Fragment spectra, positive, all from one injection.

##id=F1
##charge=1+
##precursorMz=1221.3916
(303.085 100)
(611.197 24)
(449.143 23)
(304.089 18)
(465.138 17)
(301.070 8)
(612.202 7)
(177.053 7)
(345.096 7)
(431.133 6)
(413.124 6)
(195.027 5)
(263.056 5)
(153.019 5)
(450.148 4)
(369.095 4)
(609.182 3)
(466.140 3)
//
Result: Composition C56H69O30+; not identified further. Likely class: Flavonoids. Confidence 1.00. It comes off at 2.8 min.
Peak assignments: m/z 153.019 C7H5O4+; m/z 177.053 C10H9O3+; m/z 195.027 C9H7O5+; m/z 301.070 C16H13O6+; m/z 303.085 C16H15O6+; m/z 345.096 C18H17O7+; m/z 369.095 C20H17O7+; m/z 431.133 C22H23O9+; m/z 449.143 C22H25O10+; m/z 465.138 C22H25O11+
Candidates for C28H34O15 [2M+H]+, with the chance of each: Hesperidin, COc1ccc(C2CC(=O)c3c(O)cc(OC4OC(COC5OC(C)C(O)C(O)C5O)C(O)C(O)C4O)cc3O2)cc1O (0.30); Neohesperidin, COc1ccc(C2CC(=O)c3c(O)cc(OC4OC(CO)C(O)C(O)C4OC4OC(C)C(O)C(O)C4O)cc3O2)cc1O (0.15); Clematin, COc1cc(C2CC(=O)c3c(O)cc(OC4OC(COC5OC(C)C(O)C(O)C5O)C(O)C(O)C4O)cc3O2)ccc1O (0.04); other (0.51)

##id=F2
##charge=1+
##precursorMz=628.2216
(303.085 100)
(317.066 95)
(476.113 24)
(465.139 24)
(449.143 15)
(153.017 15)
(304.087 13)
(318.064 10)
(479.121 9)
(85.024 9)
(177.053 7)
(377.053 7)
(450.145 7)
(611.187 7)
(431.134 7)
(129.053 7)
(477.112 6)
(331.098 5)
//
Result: Hesperidin, COc1ccc(C2CC(=O)c3c(O)cc(OC4OC(COC5OC(C)C(O)C(O)C5O)C(O)C(O)C4O)cc3O2)cc1O or a close isomer (C28H34O15, [M+NH4]+). Confidence 0.96. It comes off at 2.7 min.
Peak assignments: m/z 129.053 C6H9O3+; m/z 153.017 C7H5O4+; m/z 177.053 C10H9O3+; m/z 303.085 C16H15O6+; m/z 317.066 C16H13O7+; m/z 318.064 C8H16NO12+; m/z 377.053 C10H17O15+; m/z 449.143 C22H25O10+ (C6H13NO5 lost); m/z 450.145 C14H28NO15+ (C14H10 lost); m/z 465.139 C22H25O11+ (C6H13NO4 lost); m/z 476.113 C19H24O14+•
Candidates for C28H34O15 [M+NH4]+, with the chance of each: Hesperidin, COc1ccc(C2CC(=O)c3c(O)cc(OC4OC(COC5OC(C)C(O)C(O)C5O)C(O)C(O)C4O)cc3O2)cc1O (0.19); Neohesperidin, COc1ccc(C2CC(=O)c3c(O)cc(OC4OC(CO)C(O)C(O)C4OC4OC(C)C(O)C(O)C4O)cc3O2)cc1O (0.04); other (0.77)

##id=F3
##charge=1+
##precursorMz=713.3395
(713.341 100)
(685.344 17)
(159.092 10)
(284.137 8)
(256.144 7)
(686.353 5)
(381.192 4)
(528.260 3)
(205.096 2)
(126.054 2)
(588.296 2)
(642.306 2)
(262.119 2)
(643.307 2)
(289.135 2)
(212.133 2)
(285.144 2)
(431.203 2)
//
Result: C37H45N8O7+; most likely C37H44N8O7 as [M+H]+. No structure assigned. Confidence 0.96. It comes off at 3.9 min.
Peak assignments: m/z 126.054 C6H8NO2+; m/z 205.096 C11H13N2O2+; m/z 212.133 C5H18N5O4+; m/z 256.144 C15H18N3O+; m/z 284.137 C16H18N3O2+; m/z 289.135 C8H17N8O4+; m/z 685.344 C36H45N8O6+ (CO lost); m/z 713.341 precursor
Candidates for C37H44N8O7 [M+H]+, with the chance of each: CC1NC(=O)CNC(=O)CNC(=O)C(Cc2ccccc2)NC(=O)C(Cc2c[nH]c3ccccc23)NC(=O)C2CCCN2C(=O)C2CCCN2C1=O (in silico) (0.21); other (0.79)

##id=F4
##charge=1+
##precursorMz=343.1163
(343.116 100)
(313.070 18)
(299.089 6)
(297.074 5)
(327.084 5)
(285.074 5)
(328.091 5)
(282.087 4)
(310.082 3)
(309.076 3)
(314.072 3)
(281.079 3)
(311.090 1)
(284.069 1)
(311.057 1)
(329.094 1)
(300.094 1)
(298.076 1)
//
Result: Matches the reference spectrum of Scutellarein tetramethyl ether. Formula C19H18O6, ion [M+H]+, structure COc1ccc(-c2cc(=O)c3c(OC)c(OC)c(OC)cc3o2)cc1. It comes off at 5.3 min.
Peak assignments: m/z 281.079 C17H13O4+ (C2H6O2 lost); m/z 282.087 C17H14O4+•; m/z 285.074 C16H13O5+ (C3H6O lost); m/z 297.074 C17H13O5+ (C2H6O lost); m/z 299.089 C17H15O5+ (C2H4O lost); m/z 309.076 C18H13O5+ (CH6O lost); m/z 310.082 C18H14O5+•; m/z 311.090 C18H15O5+ (CH4O lost); m/z 313.070 C17H13O6+ (C2H6 lost); m/z 327.084 C18H15O6+ (CH4 lost); m/z 328.091 C18H16O6+•; m/z 343.116 precursor

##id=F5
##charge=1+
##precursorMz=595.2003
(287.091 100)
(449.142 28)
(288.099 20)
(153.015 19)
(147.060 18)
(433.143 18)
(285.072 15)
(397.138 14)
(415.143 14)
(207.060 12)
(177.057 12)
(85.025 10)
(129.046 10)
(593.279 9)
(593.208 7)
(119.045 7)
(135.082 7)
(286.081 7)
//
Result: Composition C28H35O14+; not identified further. Confidence 1.00. It comes off at 3.5 min.
Peak assignments: m/z 287.091 C16H15O5+; m/z 288.099 C16H16O5+•; m/z 415.143 C15H27O13+ (C13H8O lost); m/z 449.142 C22H25O10+ (C6H10O4 lost)

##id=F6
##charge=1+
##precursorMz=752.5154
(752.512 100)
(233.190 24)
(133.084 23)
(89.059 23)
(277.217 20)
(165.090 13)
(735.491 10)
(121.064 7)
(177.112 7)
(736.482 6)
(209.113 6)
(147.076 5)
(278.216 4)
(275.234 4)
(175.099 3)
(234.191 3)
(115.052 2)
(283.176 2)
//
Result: Composition C38H74NO13+; not identified further. Confidence 0.99. It comes off at 7.6 min.
Peak assignments: m/z 89.059 C4H9O2+; m/z 121.064 C8H9O+; m/z 133.084 C6H13O3+; m/z 165.090 C10H13O2+; m/z 175.099 C11H13NO+•; m/z 177.112 C8H17O4+; m/z 233.190 C16H25O+; m/z 275.234 C19H31O+; m/z 736.482 C37H70NO13+ (CH4 lost)

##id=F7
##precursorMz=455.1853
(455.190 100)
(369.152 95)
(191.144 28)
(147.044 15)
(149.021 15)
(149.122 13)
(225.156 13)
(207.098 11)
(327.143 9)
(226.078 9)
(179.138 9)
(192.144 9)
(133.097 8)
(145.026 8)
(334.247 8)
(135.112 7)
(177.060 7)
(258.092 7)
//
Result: Unknown. It comes off at 3.1 min.

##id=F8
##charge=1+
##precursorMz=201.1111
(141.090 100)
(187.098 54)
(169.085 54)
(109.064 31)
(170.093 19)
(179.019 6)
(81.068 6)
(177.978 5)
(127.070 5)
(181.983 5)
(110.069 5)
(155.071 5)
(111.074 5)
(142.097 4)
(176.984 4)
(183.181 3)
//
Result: C10H17O4+; most likely C10H16O4 as [M+H]+. No structure assigned. Confidence 0.97. It comes off at 4.5 min.
Peak assignments: m/z 109.064 C7H9O+ (C3H8O3 lost); m/z 141.090 C8H13O2+ (C2H4O2 lost); m/z 155.071 C8H11O3+ (C2H6O lost); m/z 169.085 C9H13O3+ (CH4O lost)
Candidates for C10H16O4 [M+H]+, with the chance of each: dimethyl cyclohexanedicarboxylate, COC(=O)C1CCC(C(=O)OC)CC1 (0.21); dimethyl cyclohexane-1,1-dicarboxylate, COC(=O)C1(C(=O)OC)CCCCC1 (0.08); dimethyl (1R,2R)-cyclohexane-1,2-dicarboxylate, COC(=O)C1CCCCC1C(=O)OC (0.04); dimethyl 3-methylcyclopentane-1,1-dicarboxylate, COC(=O)C1(C(=O)OC)CCC(C)C1 (0.04); other (0.63)

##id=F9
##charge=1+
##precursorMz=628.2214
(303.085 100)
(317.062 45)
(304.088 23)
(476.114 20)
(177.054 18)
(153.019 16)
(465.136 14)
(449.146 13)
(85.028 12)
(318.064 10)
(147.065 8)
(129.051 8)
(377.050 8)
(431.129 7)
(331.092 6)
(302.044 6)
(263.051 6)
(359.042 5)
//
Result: Hesperidin, COc1ccc(C2CC(=O)c3c(O)cc(OC4OC(COC5OC(C)C(O)C(O)C5O)C(O)C(O)C4O)cc3O2)cc1O or a close isomer (C28H34O15, [M+NH4]+). Confidence 0.96. It comes off at 2.6 min.
Peak assignments: m/z 85.028 C4H5O2+; m/z 147.065 C6H11O4+; m/z 177.054 C10H9O3+; m/z 303.085 C16H15O6+; m/z 317.062 C16H13O7+; m/z 359.042 C10H15O14+; m/z 377.050 C17H13O10+; m/z 431.129 C22H23O9+ (C6H15NO6 lost); m/z 449.146 C15H29O15+ (C13H9N lost); m/z 465.136 C22H25O11+ (C6H13NO4 lost); m/z 476.114 C19H24O14+•
Candidates for C28H34O15 [M+NH4]+, with the chance of each: Hesperidin, COc1ccc(C2CC(=O)c3c(O)cc(OC4OC(COC5OC(C)C(O)C(O)C5O)C(O)C(O)C4O)cc3O2)cc1O (0.19); Neohesperidin, COc1ccc(C2CC(=O)c3c(O)cc(OC4OC(CO)C(O)C(O)C4OC4OC(C)C(O)C(O)C4O)cc3O2)cc1O (0.04); other (0.77)

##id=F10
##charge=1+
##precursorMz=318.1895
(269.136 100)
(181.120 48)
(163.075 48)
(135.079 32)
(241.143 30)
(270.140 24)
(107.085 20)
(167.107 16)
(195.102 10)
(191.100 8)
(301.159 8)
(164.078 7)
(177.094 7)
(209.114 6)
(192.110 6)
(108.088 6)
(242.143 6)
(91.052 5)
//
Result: C15H28NO6+; most likely C15H24O6 as [M+NH4]+. No structure assigned. Confidence 0.94. It comes off at 5.7 min.
Peak assignments: m/z 107.085 C8H11+; m/z 135.079 C9H11O+ (C6H17NO5 lost); m/z 163.075 C10H11O2+ (C5H17NO4 lost); m/z 167.107 C10H15O2+ (C5H13NO4 lost); m/z 181.120 C11H17O2+ (C4H11NO4 lost); m/z 241.143 C13H21O4+ (C2H7NO2 lost); m/z 269.136 C14H21O5+ (CH7NO lost)

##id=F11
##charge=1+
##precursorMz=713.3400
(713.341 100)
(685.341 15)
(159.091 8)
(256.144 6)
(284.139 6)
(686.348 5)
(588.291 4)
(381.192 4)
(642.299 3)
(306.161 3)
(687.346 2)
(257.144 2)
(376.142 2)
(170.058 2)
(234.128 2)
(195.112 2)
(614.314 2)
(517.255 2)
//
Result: C37H45N8O7+; most likely C37H44N8O7 as [M+H]+. No structure assigned. Likely class: Carboxylic acids and derivatives. Confidence 0.96. It comes off at 3.9 min.
Peak assignments: m/z 159.091 C10H11N2+; m/z 170.058 C9H6N4+•; m/z 195.112 C10H15N2O2+; m/z 234.128 C17H16N+; m/z 256.144 C15H18N3O+; m/z 284.139 C16H18N3O2+; m/z 376.142 C25H18N3O+; m/z 642.299 C34H40N7O6+ (C3H5NO lost); m/z 685.341 C36H45N8O6+ (CO lost); m/z 713.341 precursor
Candidates for C37H44N8O7 [M+H]+, with the chance of each: CC1NC(=O)CNC(=O)CNC(=O)C(Cc2ccccc2)NC(=O)C(Cc2c[nH]c3ccccc23)NC(=O)C2CCCN2C(=O)C2CCCN2C1=O (in silico) (0.21); other (0.79)

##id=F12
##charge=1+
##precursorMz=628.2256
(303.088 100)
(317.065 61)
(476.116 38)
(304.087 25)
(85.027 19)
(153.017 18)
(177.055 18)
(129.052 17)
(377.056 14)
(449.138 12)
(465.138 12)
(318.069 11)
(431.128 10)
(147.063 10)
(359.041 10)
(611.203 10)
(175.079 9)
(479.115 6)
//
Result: Composition C28H38NO15+; not identified further. Confidence 1.00. It comes off at 2.7 min.
Peak assignments: m/z 147.063 C6H11O4+; m/z 153.017 C7H5O4+; m/z 177.055 C13H7N+•; m/z 303.088 C19H13NO3+•; m/z 304.087 C8H18NO11+; m/z 317.065 C16H13O7+; m/z 377.056 C10H17O15+; m/z 465.138 C22H25O11+ (C6H13NO4 lost); m/z 476.116 C19H24O14+•; m/z 479.115 C22H23O12+ (C6H15NO3 lost)

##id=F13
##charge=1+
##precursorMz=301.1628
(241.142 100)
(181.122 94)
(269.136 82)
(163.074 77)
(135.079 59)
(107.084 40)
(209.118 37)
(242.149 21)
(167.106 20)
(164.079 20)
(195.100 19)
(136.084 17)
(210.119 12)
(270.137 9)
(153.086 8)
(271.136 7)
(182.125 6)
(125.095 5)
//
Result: C15H25O6+; most likely C15H24O6 as [M+H]+. No structure assigned. Confidence 0.96. It comes off at 5.7 min.
Peak assignments: m/z 125.095 C8H13O+ (C7H12O5 lost); m/z 135.079 C9H11O+ (C6H14O5 lost); m/z 163.074 C10H11O2+ (C5H14O4 lost); m/z 167.106 C10H15O2+ (C5H10O4 lost); m/z 181.122 C11H17O2+ (C4H8O4 lost); m/z 195.100 C11H15O3+ (C4H10O3 lost); m/z 241.142 C13H21O4+ (C2H4O2 lost); m/z 269.136 C14H21O5+ (CH4O lost)

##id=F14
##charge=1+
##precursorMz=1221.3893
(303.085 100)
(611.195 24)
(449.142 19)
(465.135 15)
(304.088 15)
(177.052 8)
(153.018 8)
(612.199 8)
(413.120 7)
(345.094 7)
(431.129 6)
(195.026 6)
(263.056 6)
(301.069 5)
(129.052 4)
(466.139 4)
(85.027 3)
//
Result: Composition C56H69O30+; not identified further. Likely class: Flavonoids. Confidence 1.00. It comes off at 2.6 min.
Peak assignments: m/z 153.018 C7H5O4+; m/z 301.069 C16H13O6+; m/z 303.085 C16H15O6+; m/z 345.094 C18H17O7+; m/z 413.120 C22H21O8+; m/z 431.129 C22H23O9+; m/z 449.142 C22H25O10+; m/z 465.135 C22H25O11+
Candidates for C28H34O15 [2M+H]+, with the chance of each: Hesperidin, COc1ccc(C2CC(=O)c3c(O)cc(OC4OC(COC5OC(C)C(O)C(O)C5O)C(O)C(O)C4O)cc3O2)cc1O (0.30); Neohesperidin, COc1ccc(C2CC(=O)c3c(O)cc(OC4OC(CO)C(O)C(O)C4OC4OC(C)C(O)C(O)C4O)cc3O2)cc1O (0.15); Clematin, COc1cc(C2CC(=O)c3c(O)cc(OC4OC(COC5OC(C)C(O)C(O)C5O)C(O)C(O)C4O)cc3O2)ccc1O (0.04); other (0.51)

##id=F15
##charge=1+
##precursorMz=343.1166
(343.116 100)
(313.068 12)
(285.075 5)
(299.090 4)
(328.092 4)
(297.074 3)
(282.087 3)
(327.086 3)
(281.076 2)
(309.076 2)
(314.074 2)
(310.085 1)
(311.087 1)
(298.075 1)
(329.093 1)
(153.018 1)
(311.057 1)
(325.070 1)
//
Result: Scutellarein tetramethyl ether, C19H18O6, [M+H]+, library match (level 2). SMILES COc1cc2oc(-c3ccc(OC)cc3)cc(=O)c2c(OC)c1OC Regioisomers cannot be ruled out by MS2. It comes off at 5.3 min.
Peak assignments: m/z 153.018 C7H5O4+ (C12H14O2 lost); m/z 282.087 C17H14O4+•; m/z 285.075 C16H13O5+ (C3H6O lost); m/z 297.074 C17H13O5+ (C2H6O lost); m/z 299.090 C17H15O5+ (C2H4O lost); m/z 309.076 C18H13O5+ (CH6O lost); m/z 313.068 C17H13O6+ (C2H6 lost); m/z 327.086 C18H15O6+ (CH4 lost); m/z 328.092 C18H16O6+•; m/z 343.116 precursor

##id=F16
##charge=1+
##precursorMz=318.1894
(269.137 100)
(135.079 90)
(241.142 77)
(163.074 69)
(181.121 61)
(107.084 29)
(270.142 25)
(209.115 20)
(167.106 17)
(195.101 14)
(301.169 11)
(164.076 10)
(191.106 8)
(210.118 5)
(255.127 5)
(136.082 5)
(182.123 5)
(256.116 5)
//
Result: C15H28NO6+; most likely C15H24O6 as [M+NH4]+. No structure assigned. Confidence 0.95. It comes off at 5.7 min.
Peak assignments: m/z 107.084 C8H11+; m/z 135.079 C9H11O+ (C6H17NO5 lost); m/z 163.074 C10H11O2+ (C5H17NO4 lost); m/z 167.106 C10H15O2+ (C5H13NO4 lost); m/z 181.121 C11H17O2+ (C4H11NO4 lost); m/z 191.106 C12H15O2+ (C3H13NO4 lost); m/z 209.115 C12H17O3+ (C3H11NO3 lost); m/z 241.142 C13H21O4+ (C2H7NO2 lost); m/z 256.116 C12H18NO5+ (C3H10O lost); m/z 269.137 C14H21O5+ (CH7NO lost)

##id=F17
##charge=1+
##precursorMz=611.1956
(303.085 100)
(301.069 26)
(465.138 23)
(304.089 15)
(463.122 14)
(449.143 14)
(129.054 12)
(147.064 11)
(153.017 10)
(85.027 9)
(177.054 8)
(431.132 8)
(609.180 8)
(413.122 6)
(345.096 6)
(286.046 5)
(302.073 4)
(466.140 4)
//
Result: Level 3: C28H34O15 | [M+H]+ | Hesperidin or isomer | COc1ccc(C2CC(=O)c3c(O)cc(OC4OC(COC5OC(C)C(O)C(O)C5O)C(O)C(O)C4O)cc3O2)cc1O The spectrum does not separate it from Neohesperidin (COc1ccc(C2CC(=O)c3c(O)cc(OC4OC(CO)C(O)C(O)C4OC4OC(C)C(O)C(O)C4O)cc3O2)cc1O). It comes off at 2.8 min.
Peak assignments: m/z 129.054 C6H9O3+; m/z 147.064 C6H11O4+; m/z 153.017 C7H5O4+; m/z 177.054 C10H9O3+; m/z 303.085 C16H15O6+; m/z 345.096 C18H17O7+; m/z 413.122 C22H21O8+ (C6H14O7 lost); m/z 431.132 C22H23O9+ (C6H12O6 lost); m/z 449.143 C22H25O10+ (C6H10O5 lost); m/z 465.138 C22H25O11+ (C6H10O4 lost)

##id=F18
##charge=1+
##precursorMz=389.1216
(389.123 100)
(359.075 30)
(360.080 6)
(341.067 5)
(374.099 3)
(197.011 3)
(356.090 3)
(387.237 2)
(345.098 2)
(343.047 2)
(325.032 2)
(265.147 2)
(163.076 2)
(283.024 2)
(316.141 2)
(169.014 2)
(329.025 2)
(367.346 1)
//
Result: C20H21O8+; most likely C20H20O8 as [M+H]+. No structure assigned. Confidence 0.93. It comes off at 6.1 min.
Peak assignments: m/z 359.075 C18H15O8+ (C2H6 lost); m/z 389.123 precursor
Candidates for C20H20O8 [M+H]+, with the chance of each: 5-Demethylnobiletin, COc1ccc(-c2cc(=O)c3c(O)c(OC)c(OC)c(OC)c3o2)cc1OC (0.14); UNII-8YB4C23QVN, COc1ccc(-c2cc(=O)c3c(OC)c(OC)c(O)c(OC)c3o2)cc1OC (0.11); 4'-hydroxy-3',5,6,7,8-pentamethoxyflavone, COc1cc(-c2cc(=O)c3c(OC)c(OC)c(OC)c(OC)c3o2)ccc1O (0.04); other (0.71)

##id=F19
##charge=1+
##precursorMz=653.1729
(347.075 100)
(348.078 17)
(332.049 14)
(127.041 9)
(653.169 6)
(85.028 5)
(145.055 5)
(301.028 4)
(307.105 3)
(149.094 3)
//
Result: Composition C29H33O17+; not identified further. Confidence 1.00. It comes off at 2.9 min.
Peak assignments: m/z 85.028 C4H5O2+; m/z 332.049 C16H12O8+•; m/z 347.075 C17H15O8+; m/z 653.169 precursor

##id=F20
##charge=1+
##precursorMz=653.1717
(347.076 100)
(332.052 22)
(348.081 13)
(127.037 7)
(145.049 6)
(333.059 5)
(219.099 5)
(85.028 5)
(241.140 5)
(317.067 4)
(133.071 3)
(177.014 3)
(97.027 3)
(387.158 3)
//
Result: C29H33O17+; most likely C29H32O17 as [M+H]+. No structure assigned. Confidence 0.94. It comes off at 2.9 min.
Peak assignments: m/z 85.028 C4H5O2+; m/z 145.049 C6H9O4+; m/z 219.099 C13H15O3+; m/z 332.052 C16H12O8+•; m/z 333.059 C16H13O8+; m/z 347.076 C17H15O8+
Candidates for C29H32O17 [M+H]+, with the chance of each: COc1cc(-c2oc3c(OC)c(O)cc(O)c3c(=O)c2OC2OC(COC(=O)CC(C)(O)CC(=O)O)C(O)C(O)C2O)ccc1O (0.29); COc1cc(-c2oc3cc(O)c(OC)c(O)c3c(=O)c2OC2OC(COC(=O)CC(C)(O)CC(=O)O)C(O)C(O)C2O)ccc1O (in silico) (0.07); other (0.64)

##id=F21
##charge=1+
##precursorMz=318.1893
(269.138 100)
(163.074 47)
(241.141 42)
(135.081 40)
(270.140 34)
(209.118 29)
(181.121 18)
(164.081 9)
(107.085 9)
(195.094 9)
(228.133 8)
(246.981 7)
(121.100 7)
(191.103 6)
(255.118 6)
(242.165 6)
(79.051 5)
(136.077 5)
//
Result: C15H28NO6+; most likely C15H24O6 as [M+NH4]+. No structure assigned. Confidence 0.93. It comes off at 5.7 min.
Peak assignments: m/z 107.085 C8H11+; m/z 121.100 C9H13+ (C6H15NO6 lost); m/z 135.081 C9H11O+ (C6H17NO5 lost); m/z 163.074 C10H11O2+ (C5H17NO4 lost); m/z 181.121 C11H17O2+ (C4H11NO4 lost); m/z 209.118 C12H17O3+ (C3H11NO3 lost); m/z 241.141 C13H21O4+ (C2H7NO2 lost); m/z 269.138 C14H21O5+ (CH7NO lost)

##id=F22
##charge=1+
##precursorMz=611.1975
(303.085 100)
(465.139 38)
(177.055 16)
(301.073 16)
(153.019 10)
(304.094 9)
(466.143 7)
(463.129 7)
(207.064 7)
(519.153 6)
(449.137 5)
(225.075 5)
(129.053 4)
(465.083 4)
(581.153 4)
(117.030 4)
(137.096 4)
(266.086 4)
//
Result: Hesperidin, COc1ccc(C2CC(=O)c3c(O)cc(OC4OC(COC5OC(C)C(O)C(O)C5O)C(O)C(O)C4O)cc3O2)cc1O or a close isomer (C28H34O15, [M+H]+). Confidence 0.92. It comes off at 3.1 min.
Peak assignments: m/z 129.053 C6H9O3+; m/z 177.055 C10H9O3+; m/z 207.064 C11H11O4+; m/z 225.075 C11H13O5+; m/z 301.073 C9H17O11+; m/z 303.085 C16H15O6+; m/z 465.083 C17H21O15+ (C11H14 lost); m/z 465.139 C22H25O11+ (C6H10O4 lost)
Candidates for C28H34O15 [M+H]+, with the chance of each: Hesperidin, COc1ccc(C2CC(=O)c3c(O)cc(OC4OC(COC5OC(C)C(O)C(O)C5O)C(O)C(O)C4O)cc3O2)cc1O (0.46); Neohesperidin, COc1ccc(C2CC(=O)c3c(O)cc(OC4OC(CO)C(O)C(O)C4OC4OC(C)C(O)C(O)C4O)cc3O2)cc1O (0.08); Clematin, COc1cc(C2CC(=O)c3c(O)cc(OC4OC(COC5OC(C)C(O)C(O)C5O)C(O)C(O)C4O)cc3O2)ccc1O (0.05); COc1ccc(C=CC(=O)c2c(O)cc(OC3OC(CO)C(O)C(O)C3OC3OC(C)C(O)C(O)C3O)cc2O)cc1O (0.04); other (0.37)

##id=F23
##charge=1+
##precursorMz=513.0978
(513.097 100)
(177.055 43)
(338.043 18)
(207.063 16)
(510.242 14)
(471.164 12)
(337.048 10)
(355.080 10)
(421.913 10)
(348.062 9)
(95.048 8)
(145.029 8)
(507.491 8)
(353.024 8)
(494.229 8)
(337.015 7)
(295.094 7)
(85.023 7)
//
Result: Composition C23H22NaO12+; not identified further. Confidence 0.91. It comes off at 3.2 min.
Peak assignments: m/z 95.048 C6H7O+; m/z 177.055 C10H9O3+; m/z 207.063 C11H11O4+; m/z 337.015 C12H10NaO10+ (C11H12O2 lost); m/z 348.062 C20H12O6+•; m/z 353.024 C16H10NaO8+ (C7H12O4 lost); m/z 355.080 C19H15O7+ (C4H7NaO5 lost); m/z 513.097 precursor

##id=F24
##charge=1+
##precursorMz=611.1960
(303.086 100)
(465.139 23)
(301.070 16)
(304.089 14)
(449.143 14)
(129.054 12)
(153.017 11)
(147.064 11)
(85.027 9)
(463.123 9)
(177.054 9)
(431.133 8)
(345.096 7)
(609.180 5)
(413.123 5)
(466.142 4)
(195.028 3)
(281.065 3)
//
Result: C28H34O15, [M+H]+: Hesperidin or an isomer (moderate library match). COc1ccc(C2CC(=O)c3c(O)cc(OC4OC(COC5OC(C)C(O)C(O)C5O)C(O)C(O)C4O)cc3O2)cc1O Ambiguous: Neohesperidin (COc1ccc(C2CC(=O)c3c(O)cc(OC4OC(CO)C(O)C(O)C4OC4OC(C)C(O)C(O)C4O)cc3O2)cc1O) fits too. It comes off at 2.8 min.
Peak assignments: m/z 85.027 C4H5O2+; m/z 129.054 C6H9O3+; m/z 147.064 C6H11O4+; m/z 153.017 C7H5O4+; m/z 177.054 C10H9O3+; m/z 195.028 C9H7O5+; m/z 303.086 C16H15O6+; m/z 345.096 C18H17O7+; m/z 413.123 C22H21O8+ (C6H14O7 lost); m/z 431.133 C22H23O9+ (C6H12O6 lost); m/z 449.143 C22H25O10+ (C6H10O5 lost); m/z 465.139 C22H25O11+ (C6H10O4 lost)

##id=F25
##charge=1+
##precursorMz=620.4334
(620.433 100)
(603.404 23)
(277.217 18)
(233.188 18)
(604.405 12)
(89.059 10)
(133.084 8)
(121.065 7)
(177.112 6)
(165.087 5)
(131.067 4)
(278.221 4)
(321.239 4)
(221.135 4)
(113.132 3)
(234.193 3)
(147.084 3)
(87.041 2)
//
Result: Composition C32H62NO10+; not identified further. Confidence 0.99. It comes off at 7.9 min.
Peak assignments: m/z 89.059 C4H9O2+; m/z 113.132 C8H17+; m/z 121.065 C8H9O+; m/z 177.112 C8H17O4+; m/z 233.188 C16H25O+; m/z 321.239 C20H33O3+; m/z 603.404 C32H59O10+ (NH3 lost); m/z 604.405 C31H58NO10+ (CH4 lost); m/z 620.433 precursor

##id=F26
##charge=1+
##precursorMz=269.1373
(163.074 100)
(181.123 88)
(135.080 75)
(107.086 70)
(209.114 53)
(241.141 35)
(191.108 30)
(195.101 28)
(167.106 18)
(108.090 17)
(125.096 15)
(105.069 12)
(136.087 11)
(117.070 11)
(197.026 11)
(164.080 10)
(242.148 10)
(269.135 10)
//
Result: Composition C14H21O5+; not identified further. Confidence 1.00. It comes off at 5.7 min.
Peak assignments: m/z 105.069 C8H9+ (C6H12O5 lost); m/z 107.086 C8H11+ (C6H10O5 lost); m/z 117.070 C9H9+ (C5H12O5 lost); m/z 125.096 C8H13O+ (C6H8O4 lost); m/z 135.080 C9H11O+ (C5H10O4 lost); m/z 136.087 C9H12O+•; m/z 163.074 C10H11O2+ (C4H10O3 lost); m/z 167.106 C10H15O2+ (C4H6O3 lost); m/z 195.101 C11H15O3+ (C3H6O2 lost); m/z 269.135 precursor

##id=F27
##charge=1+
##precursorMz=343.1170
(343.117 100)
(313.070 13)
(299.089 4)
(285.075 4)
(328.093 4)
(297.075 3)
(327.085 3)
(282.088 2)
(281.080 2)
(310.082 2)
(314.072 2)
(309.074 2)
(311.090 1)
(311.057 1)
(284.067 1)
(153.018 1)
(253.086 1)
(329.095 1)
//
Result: Scutellarein tetramethyl ether, C19H18O6, [M+H]+, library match (level 2). SMILES COc1ccc(-c2cc(=O)c3c(OC)c(OC)c(OC)cc3o2)cc1. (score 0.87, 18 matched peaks). It comes off at 5.3 min.
Peak assignments: m/z 153.018 C7H5O4+ (C12H14O2 lost); m/z 253.086 C16H13O3+ (C3H6O3 lost); m/z 281.080 C17H13O4+ (C2H6O2 lost); m/z 282.088 C17H14O4+•; m/z 285.075 C16H13O5+ (C3H6O lost); m/z 297.075 C17H13O5+ (C2H6O lost); m/z 299.089 C17H15O5+ (C2H4O lost); m/z 309.074 C18H13O5+ (CH6O lost); m/z 310.082 C18H14O5+•; m/z 311.090 C18H15O5+ (CH4O lost); m/z 313.070 C17H13O6+ (C2H6 lost); m/z 327.085 C18H15O6+ (CH4 lost); m/z 328.093 C18H16O6+•; m/z 343.117 precursor

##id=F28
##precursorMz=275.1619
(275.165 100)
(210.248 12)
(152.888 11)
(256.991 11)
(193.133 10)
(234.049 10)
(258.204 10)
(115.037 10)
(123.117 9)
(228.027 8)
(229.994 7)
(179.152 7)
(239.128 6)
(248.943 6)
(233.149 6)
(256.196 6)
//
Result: Unknown. It comes off at 7.1 min.

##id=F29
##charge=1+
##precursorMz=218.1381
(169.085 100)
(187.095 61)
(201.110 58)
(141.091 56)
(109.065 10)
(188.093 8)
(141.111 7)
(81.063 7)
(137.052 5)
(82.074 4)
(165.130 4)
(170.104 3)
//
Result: Composition C10H20NO4+; not identified further. Confidence 1.00. It comes off at 4.5 min.
Peak assignments: m/z 109.065 C7H9O+ (C3H11NO3 lost); m/z 141.091 C8H13O2+ (C2H7NO2 lost); m/z 169.085 C9H13O3+ (CH7NO lost); m/z 187.095 C9H15O4+ (CH5N lost); m/z 201.110 C10H17O4+ (NH3 lost)

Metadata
Organism: Citrus sinensis
Mass spectrometer: maXis 4G
Sample metadata: extract: ethanol (100%); material: leaf
Data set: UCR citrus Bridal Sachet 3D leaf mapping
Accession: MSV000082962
